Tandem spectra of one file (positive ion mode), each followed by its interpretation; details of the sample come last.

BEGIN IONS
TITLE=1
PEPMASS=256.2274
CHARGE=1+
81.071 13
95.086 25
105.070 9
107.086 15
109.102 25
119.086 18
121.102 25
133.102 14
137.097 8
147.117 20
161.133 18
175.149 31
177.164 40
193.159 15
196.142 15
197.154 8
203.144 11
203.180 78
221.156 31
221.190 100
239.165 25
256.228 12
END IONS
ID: Ion formula C15H30NO2+; adduct and structure open. (p = 1.00). Elutes at 14.5 min.
Annotated peaks: 81.071: C6H9+ | 95.086: C7H11+ | 105.070: C8H9+ | 107.086: C8H11+ | 109.102: C8H13+ | 119.086: C9H11+ | 121.102: C9H13+ | 133.102: C10H13+ | 137.097: C9H13O+ | 161.133: C12H17+ (loss of C3H13NO2) | 175.149: C13H19+ (loss of C2H11NO2) | 177.164: C13H21+ (loss of C2H9NO2) | 193.159: C13H21O+ (loss of C2H9NO) | 197.154: C12H21O2+ (loss of C3H9N) | 203.180: C15H23+ (loss of 2 H2O + NH3) | 221.190: C15H25O+ (loss of H2O + NH3) | 256.228: C15H30NO2+ precursor

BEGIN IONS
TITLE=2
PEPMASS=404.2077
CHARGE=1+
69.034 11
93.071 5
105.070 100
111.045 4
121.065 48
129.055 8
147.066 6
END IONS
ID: Ion C22H30NO6+, likely [M+NH4]+ of C22H26O6; structure open. (p = 0.98). Elutes at 14.6 min.
Annotated peaks: 69.034: C4H5O+ | 93.071: C7H9+ | 105.070: C8H9+ | 111.045: C6H7O2+ | 121.065: C8H9O+ | 129.055: C6H9O3+ | 147.066: C6H11O4+
Candidates for C22H26O6 [M+NH4]+, with the chance of each: Cc1ccc(C2OC3COC(c4ccc(C)cc4)OC3C(C(O)CO)O2)cc1, p=47% | Cc1ccc(C2OCC(C(O)C(O)C3COC(c4ccc(C)cc4)O3)O2)cc1, p=9% | Cc1ccccc1C1OC2COC(c3ccccc3C)OC2C(C(O)CO)O1, p=4% | Cc1ccc(C2OCC(C3OC(c4ccc(C)cc4)OC3C(O)CO)O2)cc1, p=3% | not listed, p=37%

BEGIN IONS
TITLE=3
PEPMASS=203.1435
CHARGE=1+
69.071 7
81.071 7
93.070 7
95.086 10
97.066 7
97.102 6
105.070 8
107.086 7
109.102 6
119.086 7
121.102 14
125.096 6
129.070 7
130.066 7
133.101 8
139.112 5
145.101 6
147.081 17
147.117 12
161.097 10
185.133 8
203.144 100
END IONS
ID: Ion formula C14H19O+; adduct and structure open. (p = 1.00). Elutes at 14.6 min.
Annotated peaks: 69.071: C5H9+ | 81.071: C6H9+ | 93.070: C7H9+ | 95.086: C7H11+ | 97.066: C6H9O+ | 97.102: C7H13+ | 105.070: C8H9+ (loss of C6H10O) | 107.086: C8H11+ (loss of C6H8O) | 109.102: C8H13+ (loss of C6H6O) | 119.086: C9H11+ (loss of C5H8O) | 121.102: C9H13+ (loss of C5H6O) | 125.096: C8H13O+ (loss of C6H6) | 129.070: C10H9+ (loss of C4H10O) | 133.101: C10H13+ (loss of C4H6O) | 139.112: C9H15O+ (loss of C5H4) | 145.101: C11H13+ (loss of C3H6O) | 147.081: C10H11O+ (loss of C4H8) | 147.117: C11H15+ (loss of C3H4O) | 161.097: C11H13O+ (loss of C3H6) | 185.133: C14H17+ (loss of H2O) | 203.144: C14H19O+ precursor

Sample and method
Sample origin: Mus musculus
MS platform: Q-Exactive
Study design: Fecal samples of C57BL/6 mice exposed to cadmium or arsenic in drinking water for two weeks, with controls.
Preparation in this study: Fecal samples; nanoLC (EASY nLC-1000) with C18 pre-column and 15 cm self-packed column, 0.1% formic acid/80% acetonitrile gradient; Q-Exactive, data-dependent Top 10, HCD NCE 30.
Run details: material: feces; medium: drinking water; strain: C57BL/6; time: 2 weeks exposure; method: nanoLC Q-Exactive positive DDA
Data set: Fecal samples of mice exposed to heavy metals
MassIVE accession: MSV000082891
